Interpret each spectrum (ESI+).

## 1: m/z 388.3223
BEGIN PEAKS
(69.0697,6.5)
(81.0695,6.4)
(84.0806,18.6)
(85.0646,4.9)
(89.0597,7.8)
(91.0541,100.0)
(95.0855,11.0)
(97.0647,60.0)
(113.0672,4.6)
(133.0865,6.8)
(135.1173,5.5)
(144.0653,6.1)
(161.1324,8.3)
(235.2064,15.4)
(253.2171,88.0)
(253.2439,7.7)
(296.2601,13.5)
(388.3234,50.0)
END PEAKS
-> Composition C25H42NO2+; not identified further. Class: Benzene and substituted derivatives. Estimated probability 1.00. Eluted at 8.9 min.
Peak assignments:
m/z 388.3234 precursor
m/z 235.2064 C16H27O+
m/z 161.1324 C12H17+
m/z 135.1173 C10H15+
m/z 97.0647 C6H9O+
m/z 95.0855 C7H11+
m/z 91.0541 C7H7+
m/z 85.0646 C5H9O+
m/z 84.0806 C5H10N+
m/z 81.0695 C6H9+
m/z 69.0697 C5H9+

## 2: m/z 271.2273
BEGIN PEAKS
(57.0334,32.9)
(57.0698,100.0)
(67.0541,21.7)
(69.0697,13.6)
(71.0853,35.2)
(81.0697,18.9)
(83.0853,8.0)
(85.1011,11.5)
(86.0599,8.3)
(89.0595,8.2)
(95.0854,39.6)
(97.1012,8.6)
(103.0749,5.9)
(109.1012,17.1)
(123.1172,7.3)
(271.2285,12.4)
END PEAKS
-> Composition C16H31O3+; not identified further. Class: Glycerolipids. Estimated probability 1.00. Eluted at 8.9 min.
Peak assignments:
m/z 271.2285 precursor
m/z 123.1172 C9H15+
m/z 109.1012 C8H13+
m/z 103.0749 C5H11O2+
m/z 97.1012 C7H13+
m/z 95.0854 C7H11+
m/z 85.1011 C6H13+
m/z 83.0853 C6H11+
m/z 81.0697 C6H9+
m/z 71.0853 C5H11+
m/z 69.0697 C5H9+
m/z 67.0541 C5H7+
m/z 57.0698 C4H9+
m/z 57.0334 C3H5O+

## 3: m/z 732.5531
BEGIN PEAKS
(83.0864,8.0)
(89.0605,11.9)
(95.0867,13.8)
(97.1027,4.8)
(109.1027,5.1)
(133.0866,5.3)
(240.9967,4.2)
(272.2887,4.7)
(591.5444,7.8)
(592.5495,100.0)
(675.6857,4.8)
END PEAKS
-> Unknown. Eluted at 9.0 min.

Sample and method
Species: Escherichia coli
Mass spectrometer: Orbitrap ID-X
Preparation in this study: Culture extracts made by butanol extraction, XAD resin adsorption or methanol pellet extraction; non-targeted LC-MS/MS on an Orbitrap ID-X.
This injection: method: Orbitrap ID-X LC-MS/MS; extract: methanol pellet extraction; medium: M20
Dataset: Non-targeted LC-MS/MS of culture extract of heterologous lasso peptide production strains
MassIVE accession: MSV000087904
